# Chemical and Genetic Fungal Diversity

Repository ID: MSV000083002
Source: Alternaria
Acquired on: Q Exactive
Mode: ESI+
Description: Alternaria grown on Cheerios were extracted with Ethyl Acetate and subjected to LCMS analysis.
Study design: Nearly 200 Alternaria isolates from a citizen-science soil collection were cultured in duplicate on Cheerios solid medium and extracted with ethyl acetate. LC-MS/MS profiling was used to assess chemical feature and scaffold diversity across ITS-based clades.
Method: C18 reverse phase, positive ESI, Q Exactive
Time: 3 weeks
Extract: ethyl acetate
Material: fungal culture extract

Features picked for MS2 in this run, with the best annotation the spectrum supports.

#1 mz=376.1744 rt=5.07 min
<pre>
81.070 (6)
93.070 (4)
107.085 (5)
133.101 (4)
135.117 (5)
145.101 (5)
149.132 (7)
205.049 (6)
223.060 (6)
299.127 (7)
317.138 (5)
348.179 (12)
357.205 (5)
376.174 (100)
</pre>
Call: Assigned ions: 348.179 C19H26NO5+, 299.127 C18H19O4+, 223.060 C11H11O5+, 205.049 C11H9O4+, 149.132 C11H17+, 81.070 C6H9+. C20H26NO6+; most likely C20H25NO6 as [M+H]+. No structure assigned.

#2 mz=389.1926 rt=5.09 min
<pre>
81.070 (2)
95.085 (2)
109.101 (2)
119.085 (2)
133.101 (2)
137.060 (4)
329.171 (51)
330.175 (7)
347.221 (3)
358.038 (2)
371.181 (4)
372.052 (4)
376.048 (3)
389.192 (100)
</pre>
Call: Peaks explained: 371.181 C20H28NaO5+, 329.171 C18H26NaO4+, 137.060 C8H9O2+, 81.070 C6H9+. C20H30NaO6+; most likely C20H30O6 as [M+Na]+. No structure assigned.

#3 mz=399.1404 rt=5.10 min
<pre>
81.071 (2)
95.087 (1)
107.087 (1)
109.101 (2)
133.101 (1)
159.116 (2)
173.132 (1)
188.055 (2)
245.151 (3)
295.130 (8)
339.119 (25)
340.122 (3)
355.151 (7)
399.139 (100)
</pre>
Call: C20H24NaO7+; most likely C20H24O7 as [M+Na]+. No structure assigned.

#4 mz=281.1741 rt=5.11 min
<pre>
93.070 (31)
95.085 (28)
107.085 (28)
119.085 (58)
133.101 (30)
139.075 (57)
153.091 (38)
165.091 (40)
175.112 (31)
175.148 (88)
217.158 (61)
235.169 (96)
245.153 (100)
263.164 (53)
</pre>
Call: Fragment formulas: 245.153 C16H21O2+, 235.169 C15H23O2+. Level 3: related to the [M+H]+ ion of a known compound, C=CC1(C)CC(O)C2(CCC3C(C)(C(=O)O)CCCC3(C)C2=O)C1, with -C4H6 (-54.0470 Da). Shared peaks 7, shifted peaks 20. Likely C16H24O4, observed as [M+H]+. The formula is firmer than the structure.

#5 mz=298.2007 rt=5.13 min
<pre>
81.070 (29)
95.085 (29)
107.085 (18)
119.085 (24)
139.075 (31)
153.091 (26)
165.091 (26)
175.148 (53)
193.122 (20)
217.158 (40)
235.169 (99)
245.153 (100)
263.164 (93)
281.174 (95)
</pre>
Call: Assigned ions: 281.174 C16H25O4+, 263.164 C16H23O3+, 245.153 C16H21O2+, 235.169 C15H23O2+, 217.158 C15H21O+, 175.148 C13H19+. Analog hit: Isolactarorufin | CC1(C)CC2C(C1)C(C)(O)C13CC1(COC3=O)C2O | [M+NH4]+ | delta +14.0157 | +CH2. 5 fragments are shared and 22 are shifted. Ion C16H28NO4+, neutral C16H24O4. The link is tentative.

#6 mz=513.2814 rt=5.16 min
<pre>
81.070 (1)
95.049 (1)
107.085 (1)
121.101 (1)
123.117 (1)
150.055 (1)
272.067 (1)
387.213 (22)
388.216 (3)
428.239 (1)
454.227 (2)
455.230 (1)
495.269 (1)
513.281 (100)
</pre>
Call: Assigned ions: 495.269 C28H40NaO6+, 387.213 C21H32NaO5+. C28H42NaO7+; most likely C28H42O7 as [M+Na]+. No structure assigned.

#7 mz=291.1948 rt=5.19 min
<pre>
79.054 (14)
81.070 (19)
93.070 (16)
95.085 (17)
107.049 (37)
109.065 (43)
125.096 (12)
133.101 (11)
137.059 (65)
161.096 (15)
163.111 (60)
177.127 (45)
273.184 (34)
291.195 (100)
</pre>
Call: Main product ions: 177.127 C12H17O+, 163.111 C11H15O+, 137.059 C8H9O2+, 109.065 C7H9O+. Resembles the [M+H]+ spectrum of FA 18:4 (m/z 277.2162); the precursor differs by +O -H2. (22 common, 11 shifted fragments) Ion C18H27O3+, neutral C18H26O3. The formula is firmer than the structure.

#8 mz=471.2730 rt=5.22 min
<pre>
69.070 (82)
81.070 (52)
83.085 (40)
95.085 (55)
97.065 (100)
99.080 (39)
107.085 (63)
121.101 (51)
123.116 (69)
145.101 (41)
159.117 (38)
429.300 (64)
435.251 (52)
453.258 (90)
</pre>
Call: Fragments: 97.065 C6H9O+, 69.070 C5H9+. Composition C28H39O6+; not identified further.

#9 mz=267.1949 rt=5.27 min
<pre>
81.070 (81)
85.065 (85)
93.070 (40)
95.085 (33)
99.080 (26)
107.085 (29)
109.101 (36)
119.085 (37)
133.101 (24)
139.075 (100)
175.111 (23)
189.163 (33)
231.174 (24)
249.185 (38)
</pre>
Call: Main product ions: 139.075 C8H11O2+, 85.065 C5H9O+. Composition C16H27O3+; not identified further.

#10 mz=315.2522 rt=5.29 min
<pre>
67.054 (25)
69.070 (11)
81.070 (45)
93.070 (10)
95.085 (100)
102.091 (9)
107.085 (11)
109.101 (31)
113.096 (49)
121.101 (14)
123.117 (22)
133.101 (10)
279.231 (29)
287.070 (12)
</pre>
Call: Peaks explained: 113.096 C7H13O+, 95.085 C7H11+, 81.070 C6H9+. C18H35O4+; most likely C18H34O4 as [M+H]+. No structure assigned. Likely class: Fatty Acyls.

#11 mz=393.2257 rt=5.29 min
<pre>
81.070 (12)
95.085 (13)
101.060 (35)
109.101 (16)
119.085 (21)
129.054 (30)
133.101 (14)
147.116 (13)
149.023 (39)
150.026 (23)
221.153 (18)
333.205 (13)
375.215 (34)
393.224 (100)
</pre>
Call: Fragment formulas: 149.023 C8H5O3+, 101.060 C5H9O2+. Composition C22H33O6+; not identified further.

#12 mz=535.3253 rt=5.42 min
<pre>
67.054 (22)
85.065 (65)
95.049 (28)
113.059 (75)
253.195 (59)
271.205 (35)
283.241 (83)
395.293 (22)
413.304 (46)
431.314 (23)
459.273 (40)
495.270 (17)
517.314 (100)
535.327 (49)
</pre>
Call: Assigned ions: 517.314 C30H45O7+, 413.304 C27H41O3+, 283.241 C21H31+, 253.195 C19H25+, 113.059 C6H9O2+, 85.065 C5H9O+. Composition C30H47O8+; not identified further.

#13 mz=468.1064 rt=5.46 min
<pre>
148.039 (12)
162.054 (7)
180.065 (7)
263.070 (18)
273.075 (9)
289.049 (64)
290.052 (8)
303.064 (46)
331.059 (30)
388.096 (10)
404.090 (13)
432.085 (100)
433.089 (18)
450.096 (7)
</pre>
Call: Fragment formulas: 432.085 C27H14NO5+, 303.064 C19H11O4+. Composition C27H18NO7+; not identified further.

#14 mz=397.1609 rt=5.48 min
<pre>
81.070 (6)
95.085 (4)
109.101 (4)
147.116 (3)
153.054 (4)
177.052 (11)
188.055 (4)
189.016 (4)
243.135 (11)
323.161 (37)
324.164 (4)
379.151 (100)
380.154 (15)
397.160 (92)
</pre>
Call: Assigned ions: 379.151 C21H24NaO5+, 323.161 C19H24NaO3+. C21H26NaO6+; most likely C21H26O6 as [M+Na]+. No structure assigned.
Possible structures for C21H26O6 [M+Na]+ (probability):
Ganotheaecoloid F, CC1=C(CCC(=CC(=O)c2cc(O)ccc2O)C(=O)O)C(C)(C)C(O)CC1: 0.16
Cochlearol O, CC1(C)C(O)CC=C2CC(CC(=O)c3cc(O)ccc3O)(C(=O)O)CCC21: 0.05
other: 0.79

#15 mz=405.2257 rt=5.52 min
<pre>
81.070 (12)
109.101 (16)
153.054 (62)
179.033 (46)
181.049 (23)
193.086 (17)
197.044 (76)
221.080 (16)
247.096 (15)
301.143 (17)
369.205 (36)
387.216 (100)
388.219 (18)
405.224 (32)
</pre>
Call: Fragment formulas: 387.216 C23H31O5+, 369.205 C23H29O4+, 197.044 C9H9O5+, 181.049 C9H9O4+, 179.033 C9H7O4+, 153.054 C8H9O3+. Composition C23H33O6+; not identified further.

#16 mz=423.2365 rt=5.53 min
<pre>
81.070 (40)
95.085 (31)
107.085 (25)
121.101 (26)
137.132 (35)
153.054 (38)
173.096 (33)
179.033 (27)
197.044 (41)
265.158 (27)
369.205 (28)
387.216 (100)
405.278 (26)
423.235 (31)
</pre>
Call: C23H35O7+; most likely C23H34O7 as [M+H]+. No structure assigned.

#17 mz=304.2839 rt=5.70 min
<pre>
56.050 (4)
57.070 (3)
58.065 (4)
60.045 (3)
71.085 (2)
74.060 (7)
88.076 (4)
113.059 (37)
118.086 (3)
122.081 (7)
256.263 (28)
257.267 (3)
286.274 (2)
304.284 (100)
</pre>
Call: Fragments: 256.263 C16H34NO+, 122.081 C4H12NO3+, 113.059 C6H9O2+, 74.060 C3H8NO+. Composition C17H38NO3+; not identified further. Likely class: Organonitrogen compounds.

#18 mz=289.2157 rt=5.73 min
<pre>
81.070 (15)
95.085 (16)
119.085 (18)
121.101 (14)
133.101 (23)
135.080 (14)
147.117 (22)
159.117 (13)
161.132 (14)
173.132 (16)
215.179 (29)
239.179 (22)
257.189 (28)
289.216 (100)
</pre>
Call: Fragments: 257.189 C18H25O+, 239.179 C18H23+, 215.179 C16H23+, 147.117 C11H15+, 133.101 C10H13+, 119.085 C9H11+. Composition C19H29O2+; not identified further.

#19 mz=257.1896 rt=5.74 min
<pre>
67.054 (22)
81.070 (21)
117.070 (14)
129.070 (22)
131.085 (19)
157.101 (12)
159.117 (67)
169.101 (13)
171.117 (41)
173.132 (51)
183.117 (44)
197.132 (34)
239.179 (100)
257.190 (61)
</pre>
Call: Assigned ions: 239.179 C18H23+, 173.132 C13H17+, 159.117 C12H15+. Composition C18H25O+; not identified further. May be an in-source fragment of 18.

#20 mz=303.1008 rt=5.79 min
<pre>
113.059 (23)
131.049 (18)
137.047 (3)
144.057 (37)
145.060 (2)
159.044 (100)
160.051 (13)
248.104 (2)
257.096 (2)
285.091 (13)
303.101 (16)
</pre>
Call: Fragment formulas: 285.091 C20H13O2+, 159.044 C10H7O2+, 131.049 C9H7O+. Composition C20H15O3+; not identified further.

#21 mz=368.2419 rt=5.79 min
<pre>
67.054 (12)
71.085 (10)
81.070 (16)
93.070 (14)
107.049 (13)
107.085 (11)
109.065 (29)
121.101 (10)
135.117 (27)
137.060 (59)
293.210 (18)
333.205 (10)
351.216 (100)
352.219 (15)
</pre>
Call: Peaks explained: 351.216 C20H31O5+, 293.210 C18H29O3+, 137.060 C8H9O2+, 135.117 C10H15+, 109.065 C7H9O+, 81.070 C6H9+. Composition C20H34NO5+; not identified further.

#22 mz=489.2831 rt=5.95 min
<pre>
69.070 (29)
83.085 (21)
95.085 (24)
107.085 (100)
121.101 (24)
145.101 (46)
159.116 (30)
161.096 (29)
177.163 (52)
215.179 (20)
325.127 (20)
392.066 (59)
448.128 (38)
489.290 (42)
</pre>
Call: Fragments: 177.163 C13H21+, 107.085 C8H11+. Composition C28H41O7+; not identified further.

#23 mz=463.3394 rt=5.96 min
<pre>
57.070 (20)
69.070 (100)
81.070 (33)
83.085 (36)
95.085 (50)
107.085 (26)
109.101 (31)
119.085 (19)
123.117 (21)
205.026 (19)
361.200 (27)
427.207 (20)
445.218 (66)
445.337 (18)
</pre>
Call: Assigned ions: 95.085 C7H11+, 69.070 C5H9+. Composition C28H47O5+; not identified further. Likely class: Steroids and steroid derivatives.

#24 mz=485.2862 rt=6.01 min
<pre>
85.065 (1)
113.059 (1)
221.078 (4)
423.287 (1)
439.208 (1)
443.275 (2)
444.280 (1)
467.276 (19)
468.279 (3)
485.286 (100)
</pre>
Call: Main product ions: 467.276 C27H40NaO5+, 443.275 C25H40NaO5+, 221.078 C10H14NaO4+. C27H42NaO6+; most likely C27H42O6 as [M+Na]+. No structure assigned. Likely class: Steroids and steroid derivatives.
Possible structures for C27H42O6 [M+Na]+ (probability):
3-dehydroecdysone, CC(C(O)CCC(C)(C)O)C1CCC2(O)C3=CC(=O)C4CC(=O)C(O)CC4(C)C3CCC12C: 0.15
Podecdysone B, CC(C)(O)CCC(O)C(C)(O)C1CC=C2C3=C(CCC21C)C1(C)CC(O)C(O)CC1C(=O)C3: 0.07
shidasterone, CC1(C)CCC(C(C)(O)C2CCC3(O)C4=CC(=O)C5CC(O)C(O)CC5(C)C4CCC23C)O1: 0.06
other: 0.72

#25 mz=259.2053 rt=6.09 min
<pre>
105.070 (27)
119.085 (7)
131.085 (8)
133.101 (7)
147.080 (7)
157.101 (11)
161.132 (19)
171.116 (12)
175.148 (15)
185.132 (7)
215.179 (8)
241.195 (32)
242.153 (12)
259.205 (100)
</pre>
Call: Assigned ions: 241.195 C18H25+, 175.148 C13H19+, 171.116 C13H15+, 161.132 C12H17+, 157.101 C12H13+, 105.070 C8H9+. Composition C18H27O+; not identified further. Likely class: Fatty Acyls.

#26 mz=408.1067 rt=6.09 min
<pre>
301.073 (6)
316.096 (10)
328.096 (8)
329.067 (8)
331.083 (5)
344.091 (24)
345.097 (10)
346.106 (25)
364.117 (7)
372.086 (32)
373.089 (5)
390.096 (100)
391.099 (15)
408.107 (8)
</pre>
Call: Main product ions: 390.096 C22H16NO6+, 372.086 C22H14NO5+, 346.106 C21H16NO4+. C22H18NO7+; most likely C22H17NO7 as [M+H]+. No structure assigned.

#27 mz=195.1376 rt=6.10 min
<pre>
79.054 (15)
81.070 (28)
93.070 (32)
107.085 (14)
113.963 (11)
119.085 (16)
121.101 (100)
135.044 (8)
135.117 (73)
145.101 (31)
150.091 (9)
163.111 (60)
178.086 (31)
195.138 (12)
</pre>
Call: Peaks explained: 163.111 C11H15O+, 145.101 C11H13+, 135.117 C10H15+, 119.085 C9H11+, 93.070 C7H9+, 81.070 C6H9+. Composition C12H19O2+; not identified further.

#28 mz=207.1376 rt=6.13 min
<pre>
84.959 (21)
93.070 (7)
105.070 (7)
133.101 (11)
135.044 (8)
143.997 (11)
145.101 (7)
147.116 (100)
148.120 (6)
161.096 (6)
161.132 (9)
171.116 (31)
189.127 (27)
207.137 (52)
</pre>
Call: Main product ions: 189.127 C13H17O+, 171.116 C13H15+, 147.116 C11H15+, 133.101 C10H13+. Composition C13H19O2+; not identified further.

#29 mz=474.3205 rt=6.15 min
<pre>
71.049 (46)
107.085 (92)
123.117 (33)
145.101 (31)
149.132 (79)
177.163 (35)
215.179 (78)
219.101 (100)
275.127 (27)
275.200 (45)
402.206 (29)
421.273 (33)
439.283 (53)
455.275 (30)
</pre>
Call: Peaks explained: 219.101 C13H15O3+, 107.085 C8H11+. C28H44NO5+; most likely C28H40O5 as [M+NH4]+. No structure assigned.

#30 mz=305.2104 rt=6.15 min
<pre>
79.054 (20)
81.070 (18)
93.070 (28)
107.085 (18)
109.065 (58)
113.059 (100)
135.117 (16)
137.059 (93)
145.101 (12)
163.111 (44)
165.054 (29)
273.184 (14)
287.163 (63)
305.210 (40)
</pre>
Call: Fragments: 163.111 C11H15O+, 137.059 C8H9O2+, 113.059 C6H9O2+, 109.065 C7H9O+. Composition C19H29O3+; not identified further.
